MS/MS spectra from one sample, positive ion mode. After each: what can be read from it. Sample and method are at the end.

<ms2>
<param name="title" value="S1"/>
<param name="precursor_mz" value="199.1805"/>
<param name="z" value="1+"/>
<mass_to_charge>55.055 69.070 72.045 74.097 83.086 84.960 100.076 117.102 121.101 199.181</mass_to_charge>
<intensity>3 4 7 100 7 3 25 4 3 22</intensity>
<annotation>"" "" "C3H6NO+ (loss of C8H17N)" "C4H12N+ (loss of C7H11NO)" "C6H11+ (loss of C5H12N2O)" "" "C5H10NO+ (loss of C6H13N)" "" "" "C11H23N2O+ precursor"</annotation>
</ms2>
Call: Composition C11H23N2O+; not identified further. Class: Organic carbonic acids and derivatives. May be an in-source fragment. (p = 1.00). RT = 458 s

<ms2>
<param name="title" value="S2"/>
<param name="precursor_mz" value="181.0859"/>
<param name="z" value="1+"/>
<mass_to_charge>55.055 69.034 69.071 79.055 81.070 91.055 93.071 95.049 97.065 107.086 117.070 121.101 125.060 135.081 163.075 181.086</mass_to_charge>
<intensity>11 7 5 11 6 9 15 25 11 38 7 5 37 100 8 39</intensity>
<annotation>"C4H7+ (loss of C6H6O3)" "C4H5O+ (loss of C6H8O2)" "C5H9+ (loss of C5H4O3)" "C6H7+ (loss of C4H6O3)" "C6H9+ (loss of C4H4O3)" "C7H7+ (loss of C3H6O3)" "C7H9+ (loss of C3H4O3)" "C6H7O+ (loss of C4H6O2)" "C6H9O+ (loss of C4H4O2)" "C8H11+ (loss of C2H2O3)" "C9H9+ (loss of CH2O2 + H2O)" "" "C7H9O2+ (loss of C3H4O)" "C9H11O+ (loss of CH2O2)" "C10H11O2+ (loss of H2O)" "C10H13O3+ precursor"</annotation>
</ms2>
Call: Composition C10H13O3+; not identified further. (p = 1.00). RT = 479 s

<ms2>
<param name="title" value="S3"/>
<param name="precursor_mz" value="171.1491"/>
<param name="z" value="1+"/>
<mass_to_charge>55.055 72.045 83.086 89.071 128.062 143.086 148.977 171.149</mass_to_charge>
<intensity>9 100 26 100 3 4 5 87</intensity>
<annotation>"C4H7+ (loss of C5H12N2O)" "C3H6NO+ (loss of C6H13N)" "C6H11+ (loss of C3H8N2O)" "C3H9N2O+ (loss of C6H10)" "" "" "" "C9H19N2O+ precursor"</annotation>
</ms2>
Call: Ion C9H19N2O+, likely [M+H]+ of C9H18N2O; structure open. (p = 0.91). RT = 461 s.
Candidates for C9H18N2O [M+H]+, with the chance of each: 3-Cyclohexyl-1,1-dimethylurea, CN(C)C(=O)NC1CCCCC1: 28%; other: 72%

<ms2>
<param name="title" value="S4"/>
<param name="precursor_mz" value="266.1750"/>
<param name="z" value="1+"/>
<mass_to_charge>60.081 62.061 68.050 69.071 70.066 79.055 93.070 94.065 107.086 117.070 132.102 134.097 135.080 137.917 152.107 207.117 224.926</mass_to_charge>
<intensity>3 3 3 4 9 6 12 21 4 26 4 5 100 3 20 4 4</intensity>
<annotation>"" "" "" "C5H9+ (loss of C10H15NO3)" "C4H8N+ (loss of C11H16O3)" "C6H7+ (loss of C9H17NO3)" "C7H9+ (loss of C8H15NO3)" "C6H8N+ (loss of C9H16O3)" "C8H11+ (loss of C7H13NO3)" "C9H9+ (loss of C6H15NO3)" "C6H14NO2+ (loss of C9H10O)" "C9H12N+ (loss of C6H12O3)" "C9H11O+ (loss of C6H13NO2)" "" "C9H14NO+ (loss of C6H10O2)" "" ""</annotation>
</ms2>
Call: Composition C15H24NO3+; not identified further. (p = 1.00). RT = 451 s

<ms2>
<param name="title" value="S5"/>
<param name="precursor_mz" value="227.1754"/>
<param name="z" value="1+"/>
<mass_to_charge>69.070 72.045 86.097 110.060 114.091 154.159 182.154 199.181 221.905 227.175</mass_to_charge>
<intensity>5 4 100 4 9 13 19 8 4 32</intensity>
<annotation>"C5H9+ (loss of C7H14N2O2)" "C3H6NO+ (loss of C9H17NO)" "C5H12N+ (loss of C7H11NO2)" "C6H8NO+ (loss of C6H15NO)" "C6H12NO+ (loss of C6H11NO)" "C10H20N+ (loss of C2H3NO2)" "C11H20NO+ (loss of CH3NO)" "C11H23N2O+ (loss of CO)" "" "C12H23N2O2+ precursor"</annotation>
</ms2>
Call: Composition C12H23N2O2+; not identified further. (p = 1.00). RT = 456 s

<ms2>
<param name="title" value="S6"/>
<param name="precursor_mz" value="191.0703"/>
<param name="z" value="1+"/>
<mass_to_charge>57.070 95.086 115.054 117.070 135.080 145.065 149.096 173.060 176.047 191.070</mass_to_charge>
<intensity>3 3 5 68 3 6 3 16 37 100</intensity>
<annotation>"" "" "C9H7+ (loss of C2H4O3)" "C9H9+ (loss of C2H2O3)" "C9H11O+ (loss of C2O2)" "C10H9O+ (loss of CH2O2)" "" "C11H9O2+ (loss of H2O)" "C10H8O3+•" "C11H11O3+ precursor"</annotation>
</ms2>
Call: Composition C11H11O3+; not identified further. (p = 1.00). RT = 448 s

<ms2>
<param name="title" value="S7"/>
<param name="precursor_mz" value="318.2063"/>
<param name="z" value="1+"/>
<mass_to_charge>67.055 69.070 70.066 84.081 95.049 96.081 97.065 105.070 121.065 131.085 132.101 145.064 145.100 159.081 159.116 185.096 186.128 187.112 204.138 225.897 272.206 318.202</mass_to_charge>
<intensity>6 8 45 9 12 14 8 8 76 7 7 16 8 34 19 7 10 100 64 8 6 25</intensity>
<annotation>"C5H7+" "C5H9+" "C4H8N+" "C5H10N+" "C6H7O+" "C6H10N+" "C6H9O+" "C8H9+" "C8H9O+ (loss of C11H19NO2)" "C10H11+ (loss of C9H17NO3)" "" "C10H9O+ (loss of C9H19NO2)" "" "C11H11O+ (loss of C8H17NO2)" "" "C13H13O+ (loss of C6H15NO2)" "C13H16N+ (loss of C6H12O3)" "C13H15O+ (loss of C6H13NO2)" "C13H18NO+ (loss of C6H10O2)" "" "" ""</annotation>
</ms2>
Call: Composition C19H28NO3+; not identified further. (p = 1.00). RT = 480 s

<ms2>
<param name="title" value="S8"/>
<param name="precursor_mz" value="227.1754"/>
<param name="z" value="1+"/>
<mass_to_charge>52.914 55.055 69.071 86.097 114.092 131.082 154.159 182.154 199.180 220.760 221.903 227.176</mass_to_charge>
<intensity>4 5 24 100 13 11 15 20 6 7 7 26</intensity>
<annotation>"" "C4H7+ (loss of C8H16N2O2)" "C5H9+ (loss of C7H14N2O2)" "C5H12N+ (loss of C7H11NO2)" "C6H12NO+ (loss of C6H11NO)" "C5H11N2O2+ (loss of C7H12)" "C10H20N+ (loss of C2H3NO2)" "C11H20NO+ (loss of CH3NO)" "C11H23N2O+ (loss of CO)" "" "" "C12H23N2O2+ precursor"</annotation>
</ms2>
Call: Ion C12H23N2O2+, likely [M+H]+ of C12H22N2O2; structure open. (p = 0.95). RT = 464 s.
Candidates for C12H22N2O2 [M+H]+, with the chance of each: Cyclo(L-leucyl-leucyl), CC(C)CC1NC(=O)C(CC(C)C)NC1=O: 51%; Cyclo-(Leu-Ile), CCC(C)C1N=C(O)C(CC(C)C)N=C1O: 4%; other: 45%

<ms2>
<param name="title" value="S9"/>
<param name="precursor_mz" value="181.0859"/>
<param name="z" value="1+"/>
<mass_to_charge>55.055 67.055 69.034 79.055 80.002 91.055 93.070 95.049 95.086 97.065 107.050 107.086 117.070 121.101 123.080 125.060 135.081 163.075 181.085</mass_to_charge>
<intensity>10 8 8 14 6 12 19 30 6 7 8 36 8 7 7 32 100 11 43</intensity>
<annotation>"C4H7+ (loss of C6H6O3)" "C5H7+ (loss of C5H6O3)" "C4H5O+ (loss of C6H8O2)" "C6H7+ (loss of C4H6O3)" "" "C7H7+ (loss of C3H6O3)" "C7H9+ (loss of C3H4O3)" "C6H7O+ (loss of C4H6O2)" "C7H11+ (loss of C3H2O3)" "C6H9O+ (loss of C4H4O2)" "C7H7O+ (loss of C3H6O2)" "C8H11+ (loss of C2H2O3)" "C9H9+ (loss of CH2O2 + H2O)" "" "C8H11O+ (loss of C2H2O2)" "C7H9O2+ (loss of C3H4O)" "C9H11O+ (loss of CH2O2)" "C10H11O2+ (loss of H2O)" "C10H13O3+ precursor"</annotation>
</ms2>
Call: Composition C10H13O3+; not identified further. (p = 1.00). RT = 448 s

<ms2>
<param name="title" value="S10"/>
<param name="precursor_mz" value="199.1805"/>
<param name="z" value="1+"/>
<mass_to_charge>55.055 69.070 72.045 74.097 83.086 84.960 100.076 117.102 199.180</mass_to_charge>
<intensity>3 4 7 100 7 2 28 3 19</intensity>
<annotation>"" "C5H9+ (loss of C6H14N2O)" "C3H6NO+ (loss of C8H17N)" "C4H12N+ (loss of C7H11NO)" "C6H11+ (loss of C5H12N2O)" "" "C5H10NO+ (loss of C6H13N)" "" "C11H23N2O+ precursor"</annotation>
</ms2>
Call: Ion C11H23N2O+, likely [M+H]+ of C11H22N2O; structure open. (p = 0.96). RT = 482 s.
Candidates for C11H22N2O [M+H]+, with the chance of each: 3-cyclohexyl-1,1-diethylurea, CCN(CC)C(=O)NC1CCCCC1: 20%; other: 80%

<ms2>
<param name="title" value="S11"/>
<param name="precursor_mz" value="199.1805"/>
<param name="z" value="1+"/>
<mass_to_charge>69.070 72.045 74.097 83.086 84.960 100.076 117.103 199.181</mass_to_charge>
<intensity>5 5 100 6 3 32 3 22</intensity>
<annotation>"C5H9+ (loss of C6H14N2O)" "C3H6NO+ (loss of C8H17N)" "C4H12N+ (loss of C7H11NO)" "C6H11+ (loss of C5H12N2O)" "" "C5H10NO+ (loss of C6H13N)" "" "C11H23N2O+ precursor"</annotation>
</ms2>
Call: Ion C11H23N2O+, likely [M+H]+ of C11H22N2O; structure open. (p = 0.96). RT = 476 s.
Candidates for C11H22N2O [M+H]+, with the chance of each: 3-cyclohexyl-1,1-diethylurea, CCN(CC)C(=O)NC1CCCCC1: 20%; other: 80%

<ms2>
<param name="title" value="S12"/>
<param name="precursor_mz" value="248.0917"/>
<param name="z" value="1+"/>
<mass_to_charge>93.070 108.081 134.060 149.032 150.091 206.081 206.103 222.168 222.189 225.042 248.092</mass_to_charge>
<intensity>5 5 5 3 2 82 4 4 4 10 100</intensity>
<annotation>"C7H9+ (loss of C6H5NO4)" "C7H10N+ (loss of C6H4O4)" "C8H8NO+ (loss of C5H6O3)" "" "" "C11H12NO3+ (loss of C2H2O)" "" "" "" "" "C13H14NO4+ precursor"</annotation>
</ms2>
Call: Level 4: C13H13NO4 | [M+H]+. RT = 453 s

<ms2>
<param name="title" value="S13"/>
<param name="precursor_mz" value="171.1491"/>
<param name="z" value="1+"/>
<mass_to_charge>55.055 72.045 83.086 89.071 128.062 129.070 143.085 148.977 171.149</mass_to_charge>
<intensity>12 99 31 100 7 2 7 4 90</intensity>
<annotation>"C4H7+ (loss of C5H12N2O)" "C3H6NO+ (loss of C6H13N)" "C6H11+ (loss of C3H8N2O)" "C3H9N2O+ (loss of C6H10)" "" "" "" "" "C9H19N2O+ precursor"</annotation>
</ms2>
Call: Ion C9H19N2O+, likely [M+H]+ of C9H18N2O; structure open. (p = 0.90). RT = 466 s.
Candidates for C9H18N2O [M+H]+, with the chance of each: 3-Cyclohexyl-1,1-dimethylurea, CN(C)C(=O)NC1CCCCC1: 28%; other: 72%

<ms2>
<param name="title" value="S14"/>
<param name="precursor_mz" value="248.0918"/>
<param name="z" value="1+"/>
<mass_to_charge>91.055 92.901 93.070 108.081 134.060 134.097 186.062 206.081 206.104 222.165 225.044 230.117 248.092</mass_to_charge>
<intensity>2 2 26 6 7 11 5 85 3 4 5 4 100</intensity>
<annotation>"" "" "C7H9+ (loss of C6H5NO4)" "C7H10N+ (loss of C6H4O4)" "C8H8NO+ (loss of C5H6O3)" "C9H12N+ (loss of C4H2O4)" "" "C11H12NO3+ (loss of C2H2O)" "" "" "" "" "C13H14NO4+ precursor"</annotation>
</ms2>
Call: C13H14NO4+ fits the precursor and fragments; [M+H]+ of C13H13NO4. Structure not assigned. RT = 448 s

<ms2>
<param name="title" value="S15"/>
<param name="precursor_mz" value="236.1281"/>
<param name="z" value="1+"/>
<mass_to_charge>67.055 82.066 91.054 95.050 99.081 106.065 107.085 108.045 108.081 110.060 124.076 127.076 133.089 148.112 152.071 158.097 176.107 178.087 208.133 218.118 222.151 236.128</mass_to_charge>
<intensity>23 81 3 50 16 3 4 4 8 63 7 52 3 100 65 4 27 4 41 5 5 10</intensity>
<annotation>"C5H7+ (loss of C8H11NO3)" "C5H8N+ (loss of C8H10O3)" "" "C6H7O+ (loss of C7H11NO2)" "C6H11O+ (loss of C7H7NO2)" "" "C8H11+ (loss of C5H7NO3)" "C6H6NO+ (loss of C7H12O2)" "C7H10N+ (loss of C6H8O3)" "C6H8NO+ (loss of C7H10O2)" "C7H10NO+ (loss of C6H8O2)" "C7H11O2+ (loss of C6H7NO)" "" "C10H14N+ (loss of C3H4O3)" "C8H10NO2+ (loss of C5H8O)" "" "C11H14NO+ (loss of C2H4O2)" "" "C12H18NO2+ (loss of CO)" "C13H16NO2+ (loss of H2O)" "" "C13H18NO3+ precursor"</annotation>
</ms2>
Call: Ion C13H18NO3+, likely [M+H]+ of C13H17NO3; structure open. (p = 0.86). RT = 479 s

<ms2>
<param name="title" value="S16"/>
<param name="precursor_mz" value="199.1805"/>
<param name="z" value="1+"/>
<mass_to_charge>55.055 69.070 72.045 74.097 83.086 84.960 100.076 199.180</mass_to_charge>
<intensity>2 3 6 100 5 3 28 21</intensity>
<annotation>"" "" "C3H6NO+ (loss of C8H17N)" "C4H12N+ (loss of C7H11NO)" "C6H11+ (loss of C5H12N2O)" "" "C5H10NO+ (loss of C6H13N)" "C11H23N2O+ precursor"</annotation>
</ms2>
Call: Composition C11H23N2O+; not identified further. Class: Organic carbonic acids and derivatives. May be an in-source fragment. (p = 1.00). RT = 464 s

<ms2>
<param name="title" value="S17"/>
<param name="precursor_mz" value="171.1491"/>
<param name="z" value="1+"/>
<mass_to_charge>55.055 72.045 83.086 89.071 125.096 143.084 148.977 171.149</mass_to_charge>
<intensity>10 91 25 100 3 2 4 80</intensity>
<annotation>"C4H7+ (loss of C5H12N2O)" "C3H6NO+ (loss of C6H13N)" "C6H11+ (loss of C3H8N2O)" "C3H9N2O+ (loss of C6H10)" "" "" "" "C9H19N2O+ precursor"</annotation>
</ms2>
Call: Ion C9H19N2O+, likely [M+H]+ of C9H18N2O; structure open. (p = 0.90). RT = 477 s.
Candidates for C9H18N2O [M+H]+, with the chance of each: 3-Cyclohexyl-1,1-dimethylurea, CN(C)C(=O)NC1CCCCC1: 28%; other: 72%

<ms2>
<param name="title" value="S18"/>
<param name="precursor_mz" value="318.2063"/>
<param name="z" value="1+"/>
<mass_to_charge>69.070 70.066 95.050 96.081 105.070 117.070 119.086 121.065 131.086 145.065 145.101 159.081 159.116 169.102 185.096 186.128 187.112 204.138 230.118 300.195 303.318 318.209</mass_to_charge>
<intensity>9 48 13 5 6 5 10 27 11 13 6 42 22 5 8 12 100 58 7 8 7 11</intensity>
<annotation>"C5H9+" "C4H8N+" "C6H7O+" "C6H10N+" "C8H9+" "C9H9+" "C9H11+ (loss of C10H17NO3)" "C8H9O+ (loss of C11H19NO2)" "C10H11+ (loss of C9H17NO3)" "C10H9O+ (loss of C9H19NO2)" "C11H13+ (loss of C8H15NO3)" "C11H11O+ (loss of C8H17NO2)" "C12H15+ (loss of C7H13NO3)" "C13H13+ (loss of C6H15NO3)" "C13H13O+ (loss of C6H15NO2)" "C13H16N+ (loss of C6H12O3)" "C13H15O+ (loss of C6H13NO2)" "C13H18NO+ (loss of C6H10O2)" "C14H16NO2+ (loss of C5H12O)" "" "" "C19H28NO3+ precursor"</annotation>
</ms2>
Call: Composition C19H28NO3+; not identified further. (p = 1.00). RT = 464 s

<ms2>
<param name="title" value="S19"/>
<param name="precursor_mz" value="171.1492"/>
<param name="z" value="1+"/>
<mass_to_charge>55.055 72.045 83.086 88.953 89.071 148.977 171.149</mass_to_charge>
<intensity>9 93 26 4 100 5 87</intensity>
<annotation>"C4H7+ (loss of C5H12N2O)" "C3H6NO+ (loss of C6H13N)" "C6H11+ (loss of C3H8N2O)" "" "C3H9N2O+ (loss of C6H10)" "" "C9H19N2O+ precursor"</annotation>
</ms2>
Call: Ion C9H19N2O+, likely [M+H]+ of C9H18N2O; structure open. (p = 0.91). RT = 455 s.
Candidates for C9H18N2O [M+H]+, with the chance of each: 3-Cyclohexyl-1,1-dimethylurea, CN(C)C(=O)NC1CCCCC1: 28%; other: 72%

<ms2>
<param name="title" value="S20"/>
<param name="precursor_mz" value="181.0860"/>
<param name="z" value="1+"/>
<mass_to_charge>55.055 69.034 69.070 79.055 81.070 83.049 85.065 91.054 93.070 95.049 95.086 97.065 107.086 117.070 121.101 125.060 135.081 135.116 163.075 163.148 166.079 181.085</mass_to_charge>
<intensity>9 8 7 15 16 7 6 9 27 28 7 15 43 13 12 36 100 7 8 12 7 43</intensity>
<annotation>"C4H7+ (loss of C6H6O3)" "C4H5O+ (loss of C6H8O2)" "C5H9+ (loss of C5H4O3)" "C6H7+ (loss of C4H6O3)" "C6H9+ (loss of C4H4O3)" "C5H7O+ (loss of C5H6O2)" "C5H9O+ (loss of C5H4O2)" "C7H7+ (loss of C3H6O3)" "C7H9+ (loss of C3H4O3)" "C6H7O+ (loss of C4H6O2)" "C7H11+ (loss of C3H2O3)" "C6H9O+ (loss of C4H4O2)" "C8H11+ (loss of C2H2O3)" "C9H9+ (loss of CH2O2 + H2O)" "" "C7H9O2+ (loss of C3H4O)" "C9H11O+ (loss of CH2O2)" "" "C10H11O2+ (loss of H2O)" "" "" "C10H13O3+ precursor"</annotation>
</ms2>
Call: Composition C10H13O3+; not identified further. (p = 1.00). RT = 466 s

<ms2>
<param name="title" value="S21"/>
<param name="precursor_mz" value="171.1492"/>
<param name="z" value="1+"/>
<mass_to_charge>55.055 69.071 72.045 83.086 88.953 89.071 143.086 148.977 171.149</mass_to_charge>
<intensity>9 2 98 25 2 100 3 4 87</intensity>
<annotation>"C4H7+ (loss of C5H12N2O)" "" "C3H6NO+ (loss of C6H13N)" "C6H11+ (loss of C3H8N2O)" "" "C3H9N2O+ (loss of C6H10)" "" "" "C9H19N2O+ precursor"</annotation>
</ms2>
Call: Ion C9H19N2O+, likely [M+H]+ of C9H18N2O; structure open. (p = 0.90). RT = 472 s.
Candidates for C9H18N2O [M+H]+, with the chance of each: 3-Cyclohexyl-1,1-dimethylurea, CN(C)C(=O)NC1CCCCC1: 28%; other: 72%

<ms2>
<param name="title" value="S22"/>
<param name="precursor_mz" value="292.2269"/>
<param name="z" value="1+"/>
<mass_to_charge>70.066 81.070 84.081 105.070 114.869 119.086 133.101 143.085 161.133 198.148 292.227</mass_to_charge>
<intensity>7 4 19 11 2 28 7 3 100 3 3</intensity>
<annotation>"C4H8N+" "" "C5H10N+" "C8H9+ (loss of C10H21NO2)" "" "C9H11+ (loss of C9H19NO2)" "C10H13+ (loss of C8H17NO2)" "" "C12H17+ (loss of C6H13NO2)" "" "C18H30NO2+ precursor"</annotation>
</ms2>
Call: Composition C18H30NO2+; not identified further. (p = 0.99). RT = 471 s

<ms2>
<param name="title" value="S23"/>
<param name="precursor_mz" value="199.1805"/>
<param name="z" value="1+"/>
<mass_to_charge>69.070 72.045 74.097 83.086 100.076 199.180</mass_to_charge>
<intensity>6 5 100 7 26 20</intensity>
<annotation>"C5H9+ (loss of C6H14N2O)" "C3H6NO+ (loss of C8H17N)" "C4H12N+ (loss of C7H11NO)" "C6H11+ (loss of C5H12N2O)" "C5H10NO+ (loss of C6H13N)" "C11H23N2O+ precursor"</annotation>
</ms2>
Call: Ion C11H23N2O+, likely [M+H]+ of C11H22N2O; structure open. (p = 0.96). RT = 470 s.
Candidates for C11H22N2O [M+H]+, with the chance of each: 3-cyclohexyl-1,1-diethylurea, CCN(CC)C(=O)NC1CCCCC1: 20%; other: 80%

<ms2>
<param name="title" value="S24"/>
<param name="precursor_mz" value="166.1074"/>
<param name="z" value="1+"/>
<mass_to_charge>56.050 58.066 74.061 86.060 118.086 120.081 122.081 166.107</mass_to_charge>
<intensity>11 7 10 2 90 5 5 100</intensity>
<annotation>"C3H6N+ (loss of C3H10O4)" "C3H8N+ (loss of C3H8O4)" "C3H8NO+ (loss of C3H8O3)" "" "C5H12NO2+ (loss of CH4O2)" "" "C4H12NO3+ (loss of C2H4O)" "C6H16NO4+ precursor"</annotation>
</ms2>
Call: Composition C6H16NO4+; not identified further. (p = 1.00). RT = 481 s

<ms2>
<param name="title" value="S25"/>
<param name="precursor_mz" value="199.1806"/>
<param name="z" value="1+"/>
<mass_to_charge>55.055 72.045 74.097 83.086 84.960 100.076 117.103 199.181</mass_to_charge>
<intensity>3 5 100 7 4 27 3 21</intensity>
<annotation>"" "C3H6NO+ (loss of C8H17N)" "C4H12N+ (loss of C7H11NO)" "C6H11+ (loss of C5H12N2O)" "" "C5H10NO+ (loss of C6H13N)" "" "C11H23N2O+ precursor"</annotation>
</ms2>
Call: Composition C11H23N2O+; not identified further. May be an in-source fragment. (p = 1.00). RT = 453 s

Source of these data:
Organism: Bacillus subtilis and Botrytis cinerea
MS platform: Q Exactive HF
Study design: Native metabolomics of exometabolomes from Bacillus subtilis, Botrytis cinerea and their co-culture, probed with Bacillus extracellular matrix proteins. The design compares the co-culture with each monoculture to study antagonism.
Method: native metabolomics, Q Exactive HF
Treatment: co-culture
Data set: 20220712- Native metabolomics
Accession: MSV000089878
